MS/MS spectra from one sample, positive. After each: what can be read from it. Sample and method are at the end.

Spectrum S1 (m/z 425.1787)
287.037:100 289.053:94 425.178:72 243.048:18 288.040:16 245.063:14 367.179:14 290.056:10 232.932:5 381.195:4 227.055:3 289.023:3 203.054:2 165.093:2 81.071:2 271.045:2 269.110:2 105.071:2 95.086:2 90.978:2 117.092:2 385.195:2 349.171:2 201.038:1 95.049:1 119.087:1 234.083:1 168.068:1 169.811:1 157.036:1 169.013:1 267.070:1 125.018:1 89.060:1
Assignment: Ion C19H30NaO9+, likely [M+Na]+ of C19H30O9; structure open. (p = 0.96). Retention 3.6 min.
Peak assignments: 425.178: C19H30NaO9+ (precursor) | 289.053: C9H14NaO9+ (C10H16 lost) | 287.037: C9H12NaO9+ (C10H18 lost) | 245.063: C8H14NaO7+ (C11H16O2 lost) | 243.048: C8H12NaO7+ (C11H18O2 lost)
Chance of each structure for C19H30O9 [M+Na]+: C=CC(C)(CCC=C(C)C)OC1OC(COC(=O)CC(=O)O)C(O)C(O)C1O 0.49 | CC(C)=CCCC(C)=CCOC1OC(COC(=O)CC(=O)O)C(O)C(O)C1O 0.18 | other 0.33

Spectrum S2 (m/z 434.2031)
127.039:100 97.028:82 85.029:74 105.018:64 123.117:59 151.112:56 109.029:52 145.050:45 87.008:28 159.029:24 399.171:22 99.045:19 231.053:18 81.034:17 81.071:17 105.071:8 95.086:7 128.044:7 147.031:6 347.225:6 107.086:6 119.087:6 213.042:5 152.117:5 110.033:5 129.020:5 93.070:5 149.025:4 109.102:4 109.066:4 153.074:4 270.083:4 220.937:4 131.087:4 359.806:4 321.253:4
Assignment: Ion C19H32NO10+, likely [M+NH4]+ of C19H28O10; structure open. (p = 0.99). Retention 3.8 min.
Peak assignments: 231.053: C12H9NO4+• | 159.029: C6H7O5+ | 151.112: C10H15O+ | 145.050: C6H9O4+ | 127.039: C6H7O3+ | 123.117: C9H15+ | 119.087: C9H11+ | 109.066: C7H9O+ | 109.029: C6H5O2+ | 107.086: C8H11+ | 105.071: C8H9+ | 105.018: C3H5O4+ | 97.028: C5H5O2+ | 95.086: C7H11+ | 93.070: C7H9+ | 87.008: C3H3O3+ | 85.029: C4H5O2+ | 81.071: C6H9+ | 81.034: C5H5O+

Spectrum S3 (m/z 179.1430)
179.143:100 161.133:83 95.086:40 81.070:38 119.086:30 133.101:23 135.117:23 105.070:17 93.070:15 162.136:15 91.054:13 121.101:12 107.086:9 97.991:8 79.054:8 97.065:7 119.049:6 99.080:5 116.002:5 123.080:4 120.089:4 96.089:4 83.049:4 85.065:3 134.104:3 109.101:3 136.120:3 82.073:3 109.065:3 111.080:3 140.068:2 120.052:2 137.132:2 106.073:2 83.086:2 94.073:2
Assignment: Ion formula C12H19O+; adduct and structure open. (p = 1.00). Retention 3.8 min.
Peak assignments: 179.143: C12H19O+ (precursor) | 161.133: C12H17+ (H2O lost) | 135.117: C10H15+ (C2H4O lost) | 133.101: C10H13+ (C2H6O lost) | 123.080: C8H11O+ (C4H8 lost) | 119.086: C9H11+ (C3H8O lost) | 107.086: C8H11+ (C4H8O lost) | 105.070: C8H9+ (C4H10O lost) | 99.080: C6H11O+ (C6H8 lost) | 97.065: C6H9O+ (C6H10 lost) | 95.086: C7H11+ (C5H8O lost) | 93.070: C7H9+ (C5H10O lost) | 91.054: C7H7+ (C5H12O lost) | 83.049: C5H7O+ (C7H12 lost) | 81.070: C6H9+ (C6H10O lost) | 79.054: C6H7+ (C6H12O lost)

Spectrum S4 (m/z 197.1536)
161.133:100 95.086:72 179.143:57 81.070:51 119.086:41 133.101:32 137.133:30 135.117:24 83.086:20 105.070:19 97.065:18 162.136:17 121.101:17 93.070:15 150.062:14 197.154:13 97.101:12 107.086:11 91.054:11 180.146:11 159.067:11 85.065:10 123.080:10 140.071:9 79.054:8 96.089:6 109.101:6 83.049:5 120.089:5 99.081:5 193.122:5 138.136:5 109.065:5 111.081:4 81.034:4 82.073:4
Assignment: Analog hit: 3-hydroxylauric acid | CCCCCCCCCC(O)CC(=O)O | [M+H-H2O]+ | delta -2.0157 | -H2. Ion formula C12H21O2+. The link is tentative. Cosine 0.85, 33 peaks. Retention 3.8 min.
Peak assignments: 197.154: C12H21O2+ (precursor) | 179.143: C12H19O+ (H2O lost) | 161.133: C12H17+ (2 H2O lost) | 137.133: C10H17+ (C2H4O2 lost) | 135.117: C10H15+ (C2H6O2 lost) | 133.101: C10H13+ (C2H8O2 lost) | 123.080: C8H11O+ (C4H10O lost) | 119.086: C9H11+ (C3H10O2 lost) | 111.081: C7H11O+ (C5H10O lost) | 109.101: C8H13+ (C4H8O2 lost) | 109.065: C7H9O+ (C5H12O lost) | 107.086: C8H11+ (C4H10O2 lost) | 105.070: C8H9+ (C4H12O2 lost) | 99.081: C6H11O+ (C6H10O lost) | 97.101: C7H13+ (C5H8O2 lost) | 97.065: C6H9O+ (C6H12O lost) | 95.086: C7H11+ (C5H10O2 lost) | 93.070: C7H9+ (C5H12O2 lost) | 91.054: C7H7+ (C5H14O2 lost) | 85.065: C5H9O+ (C7H12O lost) | 83.086: C6H11+ (C6H10O2 lost) | 83.049: C5H7O+ (C7H14O lost) | 81.070: C6H9+ (C6H12O2 lost) | 81.034: C5H5O+ (C7H16O lost) | 79.054: C6H7+ (C6H14O2 lost)

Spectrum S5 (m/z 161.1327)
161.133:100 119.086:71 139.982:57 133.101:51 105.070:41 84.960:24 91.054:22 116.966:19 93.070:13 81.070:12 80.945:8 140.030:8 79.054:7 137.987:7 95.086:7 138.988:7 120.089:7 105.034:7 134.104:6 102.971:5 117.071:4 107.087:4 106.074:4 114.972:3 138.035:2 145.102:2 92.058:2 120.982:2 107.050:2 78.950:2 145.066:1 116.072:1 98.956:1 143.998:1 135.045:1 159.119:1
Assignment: Ion formula C12H17+; adduct and structure open. (p = 0.93). Retention 3.8 min.
Peak assignments: 161.133: C12H17+ (precursor) | 133.101: C10H13+ (C2H4 lost) | 119.086: C9H11+ (C3H6 lost) | 105.070: C8H9+ (C4H8 lost) | 95.086: C7H11+ (C5H6 lost) | 93.070: C7H9+ (C5H8 lost) | 91.054: C7H7+ (C5H10 lost) | 81.070: C6H9+ (C6H8 lost) | 79.054: C6H7+ (C6H10 lost)

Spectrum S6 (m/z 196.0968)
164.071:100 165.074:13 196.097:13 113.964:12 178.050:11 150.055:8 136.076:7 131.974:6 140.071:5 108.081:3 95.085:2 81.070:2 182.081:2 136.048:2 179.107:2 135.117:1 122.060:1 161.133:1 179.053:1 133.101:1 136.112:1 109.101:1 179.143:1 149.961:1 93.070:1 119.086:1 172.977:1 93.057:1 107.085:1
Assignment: Ion C10H14NO3+, likely [M+H]+ of C10H13NO3; structure open. Class: Benzene and substituted derivatives. (p = 0.97). Retention 3.9 min.
Peak assignments: 196.097: C10H14NO3+ (precursor) | 164.071: C9H10NO2+ (CH4O lost) | 150.055: C8H8NO2+ (C2H6O lost) | 140.071: C7H10NO2+ (C3H4O lost) | 136.076: C8H10NO+ (C2H4O2 lost)

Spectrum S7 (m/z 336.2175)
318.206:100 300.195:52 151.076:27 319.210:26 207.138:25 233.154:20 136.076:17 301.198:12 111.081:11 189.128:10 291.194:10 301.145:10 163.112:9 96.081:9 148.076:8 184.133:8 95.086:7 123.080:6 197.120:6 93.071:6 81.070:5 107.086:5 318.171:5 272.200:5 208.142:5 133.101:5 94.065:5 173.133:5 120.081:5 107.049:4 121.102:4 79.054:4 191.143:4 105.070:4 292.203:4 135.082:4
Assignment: Ion C19H30NO4+, likely [M+H]+ of C19H29NO4; structure open. (p = 0.91). Retention 4.1 min.
Peak assignments: 318.206: C19H28NO3+ (H2O lost) | 300.195: C19H26NO2+ (2 H2O lost) | 291.194: C18H27O3+ (CH3NO lost) | 272.200: C18H26NO+ (CH2O2 + H2O lost) | 233.154: C15H21O2+ (C4H9NO2 lost) | 207.138: C13H19O2+ (C6H11NO2 lost) | 191.143: C13H19O+ (C6H11NO3 lost) | 189.128: C13H17O+ (C6H13NO3 lost) | 184.133: C10H18NO2+ (C9H12O2 lost) | 173.133: C13H17+ (C6H13NO4 lost) | 163.112: C11H15O+ (C8H15NO3 lost) | 151.076: C9H11O2+ (C10H19NO2 lost) | 148.076: C9H10NO+ (C10H20O3 lost) | 136.076: C8H10NO+ | 133.101: C10H13+ | 123.080: C8H11O+ | 120.081: C8H10N+ | 111.081: C7H11O+ | 107.086: C8H11+ | 107.049: C7H7O+ | 105.070: C8H9+ | 96.081: C6H10N+ | 95.086: C7H11+ | 94.065: C6H8N+ | 93.071: C7H9+ | 81.070: C6H9+ | 79.054: C6H7+
Chance of each structure for C19H29NO4 [M+H]+: Cinnabaramide A, CCCCCCC1C(=O)NC2(C(O)C3C=CCCC3)C(=O)OC12C 0.21 | other 0.79

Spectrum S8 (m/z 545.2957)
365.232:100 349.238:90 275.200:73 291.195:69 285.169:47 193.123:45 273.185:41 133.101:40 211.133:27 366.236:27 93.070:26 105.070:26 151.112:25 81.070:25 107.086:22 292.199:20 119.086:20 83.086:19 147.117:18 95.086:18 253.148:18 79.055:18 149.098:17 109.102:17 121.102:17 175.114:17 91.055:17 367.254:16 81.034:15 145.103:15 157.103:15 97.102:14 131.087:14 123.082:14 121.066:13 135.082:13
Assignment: Ion formula C27H45O11+; adduct and structure open. (p = 0.93). Retention 4.1 min.
Peak assignments: 365.232: C21H33O5+ (C6H12O6 lost) | 349.238: C21H33O4+ (C6H12O7 lost) | 291.195: C18H27O3+ | 285.169: C15H25O5+ | 275.200: C18H27O2+ | 273.185: C18H25O2+ | 211.133: C12H19O3+ | 193.123: C12H17O2+ | 151.112: C10H15O+ | 147.117: C11H15+ | 133.101: C10H13+ | 119.086: C9H11+ | 107.086: C8H11+ | 105.070: C8H9+ | 97.102: C7H13+ | 95.086: C7H11+ | 93.070: C7H9+ | 91.055: C7H7+ | 83.086: C6H11+ | 81.070: C6H9+ | 81.034: C5H5O+ | 79.055: C6H7+

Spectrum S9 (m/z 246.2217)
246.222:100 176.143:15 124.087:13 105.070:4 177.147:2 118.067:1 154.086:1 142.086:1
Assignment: Ion formula C17H28N+; adduct and structure open. Possibly formed in the source. (p = 0.95). Retention 4.2 min.
Peak assignments: 246.222: C17H28N+ (precursor) | 176.143: C12H18N+ (C5H10 lost) | 105.070: C8H9+ (C9H19N lost)

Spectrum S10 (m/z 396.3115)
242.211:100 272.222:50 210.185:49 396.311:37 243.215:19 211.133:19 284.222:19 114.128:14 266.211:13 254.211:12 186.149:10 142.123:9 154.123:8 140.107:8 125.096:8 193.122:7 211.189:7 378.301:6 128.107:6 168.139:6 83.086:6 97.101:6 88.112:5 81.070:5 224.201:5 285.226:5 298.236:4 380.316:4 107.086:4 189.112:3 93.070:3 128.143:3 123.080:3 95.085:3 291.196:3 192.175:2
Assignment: Precursor ion composition C23H42NO4+; no structure assigned. Retention 4.2 min.
Peak assignments: 396.311: C23H42NO4+ (precursor) | 378.301: C23H40NO3+ (H2O lost) | 284.222: C16H30NO3+ (C7H12O lost) | 272.222: C15H30NO3+ (C8H12O lost) | 266.211: C16H28NO2+ (C7H14O2 lost) | 254.211: C15H28NO2+ (C8H14O2 lost) | 242.211: C14H28NO2+ (C9H14O2 lost) | 224.201: C14H26NO+ (C9H16O3 lost) | 211.133: C12H19O3+ (C11H23NO lost) | 210.185: C13H24NO+ (C10H18O3 lost) | 193.122: C12H17O2+ | 186.149: C10H20NO2+ | 168.139: C10H18NO+ | 154.123: C9H16NO+ | 142.123: C8H16NO+ | 140.107: C8H14NO+ | 128.107: C7H14NO+ | 125.096: C8H13O+ | 114.128: C7H16N+ | 97.101: C7H13+ | 88.112: C5H14N+ | 83.086: C6H11+ | 81.070: C6H9+

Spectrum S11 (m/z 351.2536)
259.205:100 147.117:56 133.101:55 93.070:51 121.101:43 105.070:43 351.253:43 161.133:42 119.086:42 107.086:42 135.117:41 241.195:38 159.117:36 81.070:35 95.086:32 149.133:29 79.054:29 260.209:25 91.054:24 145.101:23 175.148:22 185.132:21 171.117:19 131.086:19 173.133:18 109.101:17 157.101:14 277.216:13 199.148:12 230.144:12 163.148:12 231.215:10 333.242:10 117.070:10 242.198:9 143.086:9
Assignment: Ion formula C21H35O4+; adduct and structure open. (p = 1.00). Retention 4.2 min.
Peak assignments: 351.253: C21H35O4+ (precursor) | 333.242: C21H33O3+ (H2O lost) | 277.216: C18H29O2+ (C3H6O2 lost) | 259.205: C18H27O+ (C3H8O3 lost) | 241.195: C18H25+ (C3H10O4 lost) | 185.132: C14H17+ (C7H18O4 lost) | 175.148: C13H19+ (C8H16O4 lost) | 173.133: C13H17+ (C8H18O4 lost) | 171.117: C13H15+ (C8H20O4 lost) | 163.148: C12H19+ (C9H16O4 lost) | 161.133: C12H17+ (C9H18O4 lost) | 159.117: C12H15+ (C9H20O4 lost) | 157.101: C12H13+ (C9H22O4 lost) | 149.133: C11H17+ | 147.117: C11H15+ | 145.101: C11H13+ | 143.086: C11H11+ | 135.117: C10H15+ | 133.101: C10H13+ | 131.086: C10H11+ | 119.086: C9H11+ | 117.070: C9H9+ | 109.101: C8H13+ | 107.086: C8H11+ | 105.070: C8H9+ | 95.086: C7H11+ | 93.070: C7H9+ | 91.054: C7H7+ | 81.070: C6H9+ | 79.054: C6H7+

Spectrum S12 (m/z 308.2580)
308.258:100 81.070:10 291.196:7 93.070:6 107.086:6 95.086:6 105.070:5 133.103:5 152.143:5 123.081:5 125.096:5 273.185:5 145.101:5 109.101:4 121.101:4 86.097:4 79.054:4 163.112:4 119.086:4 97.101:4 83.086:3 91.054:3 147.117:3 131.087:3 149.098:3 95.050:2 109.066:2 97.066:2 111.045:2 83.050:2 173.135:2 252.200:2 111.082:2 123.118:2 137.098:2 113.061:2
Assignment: Ion formula C19H34NO2+; adduct and structure open. (p = 0.98). Retention 4.4 min.
Peak assignments: 308.258: C19H34NO2+ (precursor) | 163.112: C11H15O+ (C8H19NO lost) | 152.143: C10H18N+ (C9H16O2 lost) | 147.117: C11H15+ (C8H19NO2 lost) | 145.101: C11H13+ (C8H21NO2 lost) | 125.096: C8H13O+ (C11H21NO lost) | 123.081: C8H11O+ (C11H23NO lost) | 119.086: C9H11+ (C10H23NO2 lost) | 109.101: C8H13+ (C11H21NO2 lost) | 107.086: C8H11+ | 105.070: C8H9+ | 97.101: C7H13+ | 97.066: C6H9O+ | 95.086: C7H11+ | 95.050: C6H7O+ | 93.070: C7H9+ | 91.054: C7H7+ | 86.097: C5H12N+ | 83.086: C6H11+ | 83.050: C5H7O+ | 81.070: C6H9+ | 79.054: C6H7+

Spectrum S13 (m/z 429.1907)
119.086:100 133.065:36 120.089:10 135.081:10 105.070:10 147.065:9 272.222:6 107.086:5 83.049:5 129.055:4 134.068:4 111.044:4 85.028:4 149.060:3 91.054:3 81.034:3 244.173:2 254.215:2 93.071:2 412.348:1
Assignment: Ion formula C24H29O7+; adduct and structure open. (p = 0.94). Retention 4.4 min.
Peak assignments: 147.065: C6H11O4+ | 135.081: C9H11O+ | 133.065: C9H9O+ | 129.055: C6H9O3+ | 119.086: C9H11+ | 107.086: C8H11+ | 105.070: C8H9+ | 83.049: C5H7O+

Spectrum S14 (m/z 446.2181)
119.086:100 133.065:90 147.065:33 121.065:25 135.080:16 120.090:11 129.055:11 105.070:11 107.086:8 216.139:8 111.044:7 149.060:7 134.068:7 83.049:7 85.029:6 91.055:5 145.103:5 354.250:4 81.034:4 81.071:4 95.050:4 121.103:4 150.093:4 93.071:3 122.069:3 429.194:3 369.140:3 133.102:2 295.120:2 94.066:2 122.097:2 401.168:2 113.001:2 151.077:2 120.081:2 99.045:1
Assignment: Best ion formula, uncertain: C24H32NO7+. This ion alone may not settle the call. (p = 0.62). Retention 4.4 min.
Peak assignments: 216.139: C14H18NO+ | 149.060: C9H9O2+ | 147.065: C6H11O4+ | 135.080: C9H11O+ | 133.065: C9H9O+ | 129.055: C6H9O3+ | 121.065: C8H9O+ | 119.086: C9H11+ | 111.044: C6H7O2+ | 107.086: C8H11+ | 105.070: C8H9+ | 91.055: C7H7+ | 85.029: C4H5O2+ | 83.049: C5H7O+

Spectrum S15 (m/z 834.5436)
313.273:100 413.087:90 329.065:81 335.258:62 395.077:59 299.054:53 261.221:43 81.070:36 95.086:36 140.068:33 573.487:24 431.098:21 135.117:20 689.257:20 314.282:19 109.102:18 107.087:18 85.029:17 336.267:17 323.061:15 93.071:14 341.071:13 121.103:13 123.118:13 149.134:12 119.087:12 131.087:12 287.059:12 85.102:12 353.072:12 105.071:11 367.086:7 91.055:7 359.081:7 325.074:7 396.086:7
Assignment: Lipid: SQDG 16:0_18:3 (C43H76O12S, [M+NH4]+). Retention 4.6 min.
Peak assignments: 573.487: C37H65O4+ | 359.081: C15H19O8S+ | 353.072: C12H17O12+ | 336.267: C21H36O3+• | 335.258: C21H35O3+ | 329.065: C17H13O7+ | 325.074: C15H17O6S+ | 323.061: C11H15O11+ | 313.273: C19H37O3+ | 287.059: C12H15O6S+ | 261.221: C18H29O+ | 135.117: C10H15+ | 107.087: C8H11+ | 105.071: C8H9+ | 95.086: C7H11+ | 93.071: C7H9+ | 91.055: C7H7+ | 85.102: C6H13+ | 85.029: C4H5O2+ | 81.070: C6H9+

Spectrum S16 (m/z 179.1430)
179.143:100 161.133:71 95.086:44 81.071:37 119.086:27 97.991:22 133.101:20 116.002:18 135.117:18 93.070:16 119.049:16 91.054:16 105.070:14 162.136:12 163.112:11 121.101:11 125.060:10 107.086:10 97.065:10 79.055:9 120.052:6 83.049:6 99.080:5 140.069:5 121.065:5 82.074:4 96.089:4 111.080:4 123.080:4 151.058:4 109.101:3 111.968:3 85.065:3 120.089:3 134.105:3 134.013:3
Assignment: Ion formula C12H19O+; adduct and structure open. Possibly formed in the source. (p = 1.00). Retention 4.6 min.
Peak assignments: 179.143: C12H19O+ (precursor) | 163.112: C11H15O+ (CH4 lost) | 161.133: C12H17+ (H2O lost) | 135.117: C10H15+ (C2H4O lost) | 133.101: C10H13+ (C2H6O lost) | 123.080: C8H11O+ (C4H8 lost) | 121.065: C8H9O+ (C4H10 lost) | 119.086: C9H11+ (C3H8O lost) | 111.080: C7H11O+ (C5H8 lost) | 109.101: C8H13+ (C4H6O lost) | 107.086: C8H11+ (C4H8O lost) | 105.070: C8H9+ (C4H10O lost) | 99.080: C6H11O+ (C6H8 lost) | 97.065: C6H9O+ (C6H10 lost) | 95.086: C7H11+ (C5H8O lost) | 93.070: C7H9+ (C5H10O lost) | 91.054: C7H7+ (C5H12O lost) | 85.065: C5H9O+ (C7H10 lost) | 83.049: C5H7O+ (C7H12 lost) | 81.071: C6H9+ (C6H10O lost) | 79.055: C6H7+ (C6H12O lost)

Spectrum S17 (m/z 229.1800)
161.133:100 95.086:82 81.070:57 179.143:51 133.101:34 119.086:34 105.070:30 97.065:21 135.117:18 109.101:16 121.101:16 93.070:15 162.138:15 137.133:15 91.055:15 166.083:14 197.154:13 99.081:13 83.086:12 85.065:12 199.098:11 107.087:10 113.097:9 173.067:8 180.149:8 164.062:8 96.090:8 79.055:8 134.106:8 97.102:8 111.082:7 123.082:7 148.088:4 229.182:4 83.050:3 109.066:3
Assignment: Ion C13H25O3+, likely [M+H]+ of C13H24O3; structure open. (p = 0.97). Retention 4.7 min.
Peak assignments: 229.182: C13H25O3+ (precursor) | 197.154: C12H21O2+ (CH4O lost) | 179.143: C12H19O+ (CH6O2 lost) | 161.133: C12H17+ (CH8O3 lost) | 137.133: C10H17+ (C3H8O3 lost) | 135.117: C10H15+ (C3H10O3 lost) | 133.101: C10H13+ (C3H12O3 lost) | 119.086: C9H11+ (C4H14O3 lost) | 109.101: C8H13+ (C5H12O3 lost) | 105.070: C8H9+ (C5H16O3 lost) | 99.081: C6H11O+ (C7H14O2 lost) | 97.065: C6H9O+ (C7H16O2 lost) | 95.086: C7H11+ (C6H14O3 lost) | 93.070: C7H9+ (C6H16O3 lost) | 91.055: C7H7+ (C6H18O3 lost) | 85.065: C5H9O+ (C8H16O2 lost) | 83.086: C6H11+ (C7H14O3 lost) | 81.070: C6H9+ (C7H16O3 lost) | 79.055: C6H7+ (C7H18O3 lost)
Chance of each structure for C13H24O3 [M+H]+: methyl 11-oxododecanoate, COC(=O)CCCCCCCCCC(C)=O 0.34 | other 0.66

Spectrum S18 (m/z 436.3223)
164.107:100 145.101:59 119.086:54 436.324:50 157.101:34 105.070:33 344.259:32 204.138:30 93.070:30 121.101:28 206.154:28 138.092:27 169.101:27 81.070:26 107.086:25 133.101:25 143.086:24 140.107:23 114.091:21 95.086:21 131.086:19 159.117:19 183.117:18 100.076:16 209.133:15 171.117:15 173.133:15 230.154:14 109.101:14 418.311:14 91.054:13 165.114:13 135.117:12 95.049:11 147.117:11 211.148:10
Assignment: Formula only (level 4): ion C29H42NO2+; adduct uncertain. Retention 4.7 min.
Peak assignments: 436.324: C29H42NO2+ (precursor) | 418.311: C29H40NO+ (H2O lost) | 344.259: C22H34NO2+ (C7H8 lost) | 230.154: C15H20NO+ | 211.148: C16H19+ | 209.133: C16H17+ | 206.154: C13H20NO+ | 204.138: C13H18NO+ | 183.117: C14H15+ | 173.133: C13H17+ | 171.117: C13H15+ | 169.101: C13H13+ | 164.107: C10H14NO+ | 159.117: C12H15+ | 157.101: C12H13+ | 147.117: C11H15+ | 145.101: C11H13+ | 143.086: C11H11+ | 140.107: C8H14NO+ | 138.092: C8H12NO+ | 135.117: C10H15+ | 133.101: C10H13+ | 131.086: C10H11+ | 119.086: C9H11+ | 114.091: C6H12NO+ | 109.101: C8H13+ | 107.086: C8H11+ | 105.070: C8H9+ | 100.076: C5H10NO+ | 95.086: C7H11+ | 95.049: C6H7O+ | 93.070: C7H9+ | 91.054: C7H7+ | 81.070: C6H9+

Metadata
Sample origin: Zea mays
Instrument: Q-Exactive
Study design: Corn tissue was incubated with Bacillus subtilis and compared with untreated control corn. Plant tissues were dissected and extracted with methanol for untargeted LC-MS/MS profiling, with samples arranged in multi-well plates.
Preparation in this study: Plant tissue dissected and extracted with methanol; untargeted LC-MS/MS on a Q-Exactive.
Extract: methanol
Treatment: untreated control
Material: corn plant tissue
Project: Corn-Bacillus Interaction V
